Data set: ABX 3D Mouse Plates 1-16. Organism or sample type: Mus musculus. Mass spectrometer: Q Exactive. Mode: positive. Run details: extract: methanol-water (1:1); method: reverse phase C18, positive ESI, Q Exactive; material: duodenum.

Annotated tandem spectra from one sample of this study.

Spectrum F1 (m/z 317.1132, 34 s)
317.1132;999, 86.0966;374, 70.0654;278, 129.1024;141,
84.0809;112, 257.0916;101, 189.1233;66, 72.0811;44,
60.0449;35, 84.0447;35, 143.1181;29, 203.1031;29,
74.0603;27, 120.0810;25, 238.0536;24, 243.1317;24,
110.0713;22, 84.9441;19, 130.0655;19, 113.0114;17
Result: Level 4: C16H16N2O5 | [M+H]+.
Fragment ions: m/z 317.1132 C16H17N2O5+ (precursor) | m/z 257.0916 C14H13N2O3+ | m/z 130.0655 C9H8N+ | m/z 120.0810 C8H10N+ | m/z 84.0809 C5H10N+ | m/z 84.0447 C4H6NO+ | m/z 74.0603 C3H8NO+ | m/z 72.0811 C4H10N+ | m/z 70.0654 C4H8N+ | m/z 60.0449 C2H6NO+

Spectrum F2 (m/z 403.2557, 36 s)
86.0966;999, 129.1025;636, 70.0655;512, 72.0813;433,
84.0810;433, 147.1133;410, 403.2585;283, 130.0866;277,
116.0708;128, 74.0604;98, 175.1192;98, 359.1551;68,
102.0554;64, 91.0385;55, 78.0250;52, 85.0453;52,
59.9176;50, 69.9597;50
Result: Likely formula C18H34N4O6 ([M+H]+, ion C18H35N4O6+).
Fragment ions: m/z 403.2585 C18H35N4O6+ (precursor) | m/z 175.1192 C6H15N4O2+ | m/z 147.1133 C6H15N2O2+ | m/z 130.0866 C6H12NO2+ | m/z 129.1025 C6H13N2O+ | m/z 116.0708 C5H10NO2+ | m/z 102.0554 C4H8NO2+ | m/z 91.0385 C3H7O3+ | m/z 86.0966 C5H12N+ | m/z 84.0810 C5H10N+ | m/z 74.0604 C3H8NO+ | m/z 72.0813 C4H10N+ | m/z 70.0655 C4H8N+

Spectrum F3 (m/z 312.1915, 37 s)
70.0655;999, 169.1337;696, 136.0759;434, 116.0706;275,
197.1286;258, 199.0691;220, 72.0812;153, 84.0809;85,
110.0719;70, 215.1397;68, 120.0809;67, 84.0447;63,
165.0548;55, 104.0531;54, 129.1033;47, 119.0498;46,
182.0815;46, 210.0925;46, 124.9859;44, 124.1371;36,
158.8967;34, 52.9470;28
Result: Likely formula C15H25N3O4 ([M+H]+, ion C15H26N3O4+).
Possible structures for C15H25N3O4 [M+H]+ (probability): Pro-Val-Pro, CC(C)C(NC(=O)C1CCCN1)C(=O)N1CCCC1C(=O)O, p=0.30 | Val-pro-pro, CC(C)C(N)C(=O)N1CCCC1C(=O)N1CCCC1C(=O)O, p=0.12 | other, p=0.58
Fragment ions: m/z 215.1397 C10H19N2O3+ | m/z 197.1286 C10H17N2O2+ | m/z 182.0815 C9H12NO3+ | m/z 169.1337 C9H17N2O+ | m/z 165.0548 C9H9O3+ | m/z 136.0759 C8H10NO+ | m/z 129.1033 C6H13N2O+ | m/z 120.0809 C8H10N+ | m/z 119.0498 C8H7O+ | m/z 116.0706 C5H10NO2+ | m/z 110.0719 C5H8N3+ | m/z 84.0809 C5H10N+ | m/z 84.0447 C4H6NO+ | m/z 72.0812 C4H10N+ | m/z 70.0655 C4H8N+

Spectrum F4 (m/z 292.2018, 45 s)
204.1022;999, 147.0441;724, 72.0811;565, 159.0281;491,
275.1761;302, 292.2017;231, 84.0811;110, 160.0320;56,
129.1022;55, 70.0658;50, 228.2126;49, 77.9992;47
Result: Likely formula C16H25N3O2 ([M+H]+, ion C16H26N3O2+).
Possible structures for C16H25N3O2 [M+H]+ (probability): NCCCCNCCCNC(=O)C=Cc1ccc(O)cc1 (in silico), p=0.19 | p-Coumaroyl spermidine, NCCCNCCCCNC(=O)C=Cc1ccc(O)cc1, p=0.13 | other, p=0.68
Fragment ions: m/z 292.2017 C16H26N3O2+ (precursor) | m/z 275.1761 C16H23N2O2+ | m/z 204.1022 C12H14NO2+ | m/z 147.0441 C9H7O2+ | m/z 129.1022 C6H13N2O+ | m/z 84.0811 C5H10N+ | m/z 72.0811 C4H10N+ | m/z 70.0658 C4H8N+

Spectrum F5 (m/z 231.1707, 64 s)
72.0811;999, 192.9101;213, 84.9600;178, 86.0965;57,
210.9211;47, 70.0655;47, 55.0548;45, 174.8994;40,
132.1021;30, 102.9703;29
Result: Likely formula C11H22N2O3 ([M+H]+, ion C11H23N2O3+). Class: Carboxylic acids and derivatives.
Possible structures for C11H22N2O3 [M+H]+ (probability): Valylleucine, CC(C)CC(NC(=O)C(N)C(C)C)C(=O)O, p=0.08 | ValylIsoleucine, CCC(C)C(NC(=O)C(N)C(C)C)C(=O)O, p=0.05 | other, p=0.87
Fragment ions: m/z 86.0965 C5H12N+ | m/z 72.0811 C4H10N+ | m/z 70.0655 C4H8N+ | m/z 55.0548 C4H7+

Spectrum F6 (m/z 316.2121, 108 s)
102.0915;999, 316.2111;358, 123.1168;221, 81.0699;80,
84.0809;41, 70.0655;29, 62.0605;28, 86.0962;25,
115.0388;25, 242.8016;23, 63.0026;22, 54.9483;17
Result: Likely formula C16H29NO5 ([M+H]+, ion C16H30NO5+). Class: Fatty Acyls.
Possible structures for C16H29NO5 [M+H]+ (probability): COC(=O)CCC(=O)OCCN1C(C)(C)CC(O)CC1(C)C, p=0.10 | CC1(C)CC(OC(=O)CCCC(=O)O)CC(C)(C)N1CCO (in silico), p=0.04 | COC(=O)CCC(=O)OC1CC(C)(C)N(CCO)C(C)(C)C1 (in silico), p=0.04 | other, p=0.82
Fragment ions: m/z 316.2111 C16H30NO5+ (precursor) | m/z 123.1168 C9H15+ | m/z 102.0915 C5H12NO+ | m/z 84.0809 C5H10N+ | m/z 81.0699 C6H9+

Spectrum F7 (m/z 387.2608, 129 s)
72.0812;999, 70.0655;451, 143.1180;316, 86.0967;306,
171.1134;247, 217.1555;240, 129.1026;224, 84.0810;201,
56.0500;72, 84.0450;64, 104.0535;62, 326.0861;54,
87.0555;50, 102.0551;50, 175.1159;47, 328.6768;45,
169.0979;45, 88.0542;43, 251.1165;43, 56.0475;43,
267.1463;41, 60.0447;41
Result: Likely formula C18H34N4O5 ([M+H]+, ion C18H35N4O5+). Class: Polypeptides.
Fragment ions: m/z 217.1555 C10H21N2O3+ | m/z 171.1134 C8H15N2O2+ | m/z 169.0979 C8H13N2O2+ | m/z 143.1180 C7H15N2O+ | m/z 129.1026 C6H13N2O+ | m/z 102.0551 C4H8NO2+ | m/z 87.0555 C3H7N2O+ | m/z 86.0967 C5H12N+ | m/z 84.0810 C5H10N+ | m/z 84.0450 C4H6NO+ | m/z 72.0812 C4H10N+ | m/z 70.0655 C4H8N+ | m/z 60.0447 C2H6NO+ | m/z 56.0500 C3H6N+

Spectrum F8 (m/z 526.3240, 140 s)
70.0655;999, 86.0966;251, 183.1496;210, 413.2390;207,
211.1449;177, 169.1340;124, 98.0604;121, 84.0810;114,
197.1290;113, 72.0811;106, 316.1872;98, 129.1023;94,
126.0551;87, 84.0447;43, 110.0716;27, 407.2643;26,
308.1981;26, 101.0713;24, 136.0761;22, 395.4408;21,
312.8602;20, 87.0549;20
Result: Likely formula C25H43N5O7 ([M+H]+, ion C25H44N5O7+). Class: Polypeptides.
Possible structures for C25H43N5O7 [M+H]+ (probability): CC(C)CC(N)C(=O)N1CCCC1C(=O)N1CCCC1C(=O)NC(C(=O)NC(C(=O)O)C(C)O)C(C)C (in silico), p=0.11 | CCC(C)C(N)C(=O)N1CCCC1C(=O)N1CCCC1C(=O)NC(C(=O)NC(C(=O)O)C(C)O)C(C)C (in silico), p=0.03 | other, p=0.86
Fragment ions: m/z 413.2390 C19H33N4O6+ | m/z 316.1872 C14H26N3O5+ | m/z 211.1449 C11H19N2O2+ | m/z 197.1290 C10H17N2O2+ | m/z 183.1496 C10H19N2O+ | m/z 169.1340 C9H17N2O+ | m/z 129.1023 C6H13N2O+ | m/z 126.0551 C6H8NO2+ | m/z 98.0604 C5H8NO+ | m/z 86.0966 C5H12N+ | m/z 84.0810 C5H10N+ | m/z 84.0447 C4H6NO+ | m/z 72.0811 C4H10N+ | m/z 70.0655 C4H8N+

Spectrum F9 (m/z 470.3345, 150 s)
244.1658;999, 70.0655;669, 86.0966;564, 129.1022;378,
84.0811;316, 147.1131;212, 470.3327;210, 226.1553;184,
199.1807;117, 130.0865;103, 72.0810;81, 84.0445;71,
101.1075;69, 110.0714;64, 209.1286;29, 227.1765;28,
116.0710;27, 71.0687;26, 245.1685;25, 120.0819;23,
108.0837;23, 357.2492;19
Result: The ion is C23H44N5O5+.
Fragment ions: m/z 470.3327 C23H44N5O5+ (precursor) | m/z 244.1658 C11H22N3O3+ | m/z 226.1553 C11H20N3O2+ | m/z 199.1807 C11H23N2O+ | m/z 147.1131 C6H15N2O2+ | m/z 130.0865 C6H12NO2+ | m/z 129.1022 C6H13N2O+ | m/z 110.0714 C5H8N3+ | m/z 101.1075 C5H13N2+ | m/z 86.0966 C5H12N+ | m/z 84.0811 C5H10N+ | m/z 84.0445 C4H6NO+ | m/z 72.0810 C4H10N+ | m/z 70.0655 C4H8N+

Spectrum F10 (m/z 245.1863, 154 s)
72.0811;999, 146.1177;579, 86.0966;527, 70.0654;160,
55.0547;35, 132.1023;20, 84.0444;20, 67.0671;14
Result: Likely formula C12H24N2O3 ([M+H]+, ion C12H25N2O3+). Class: Carboxylic acids and derivatives.
Fragment ions: m/z 146.1177 C7H16NO2+ | m/z 86.0966 C5H12N+ | m/z 72.0811 C4H10N+ | m/z 70.0654 C4H8N+

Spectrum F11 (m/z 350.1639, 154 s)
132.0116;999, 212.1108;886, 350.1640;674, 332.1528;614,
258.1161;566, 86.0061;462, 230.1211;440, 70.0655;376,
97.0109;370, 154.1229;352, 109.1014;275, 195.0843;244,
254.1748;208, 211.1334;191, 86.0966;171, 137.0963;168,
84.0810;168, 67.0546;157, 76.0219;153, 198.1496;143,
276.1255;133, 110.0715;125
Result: Likely formula C15H27NO6S ([M+H]+, ion C15H28NO6S+).
Possible structures for C15H27NO6S [M+H]+ (probability): O=C(CCCCCCCC1NC(C(=O)O)CS1)OCC(O)CO (in silico), p=0.21 | other, p=0.79
Fragment ions: m/z 350.1640 C15H28NO6S+ (precursor) | m/z 332.1528 C15H26NO5S+ | m/z 258.1161 C12H20NO3S+ | m/z 254.1748 C14H24NO3+ | m/z 230.1211 C11H20NO2S+ | m/z 212.1108 C11H18NOS+ | m/z 211.1334 C12H19O3+ | m/z 198.1496 C11H20NO2+ | m/z 154.1229 C9H16NO+ | m/z 137.0963 C9H13O+ | m/z 132.0116 C4H6NO2S+ | m/z 109.1014 C8H13+ | m/z 97.0109 C5H5S+ | m/z 86.0966 C5H12N+ | m/z 86.0061 C3H4NS+ | m/z 84.0810 C5H10N+ | m/z 76.0219 C2H6NS+ | m/z 70.0655 C4H8N+ | m/z 67.0546 C5H7+

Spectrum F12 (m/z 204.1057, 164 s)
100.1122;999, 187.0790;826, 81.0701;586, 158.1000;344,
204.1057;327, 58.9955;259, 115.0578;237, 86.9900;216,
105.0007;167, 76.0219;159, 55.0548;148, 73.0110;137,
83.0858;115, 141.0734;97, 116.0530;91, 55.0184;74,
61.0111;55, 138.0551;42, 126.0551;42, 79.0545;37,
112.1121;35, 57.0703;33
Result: The ion is C9H18NO2S+. Class: Carboxylic acids and derivatives.
Fragment ions: m/z 204.1057 C9H18NO2S+ (precursor) | m/z 187.0790 C9H15O2S+ | m/z 158.1000 C8H16NS+ | m/z 141.0734 C8H13S+ | m/z 126.0551 C6H8NO2+ | m/z 116.0530 C5H10NS+ | m/z 115.0578 C6H11S+ | m/z 105.0007 C3H5O2S+ | m/z 100.1122 C6H14N+ | m/z 86.9900 C3H3OS+ | m/z 83.0858 C6H11+ | m/z 81.0701 C6H9+ | m/z 76.0219 C2H6NS+ | m/z 73.0110 C3H5S+ | m/z 61.0111 C2H5S+ | m/z 58.9955 C2H3S+ | m/z 55.0548 C4H7+ | m/z 55.0184 C3H3O+
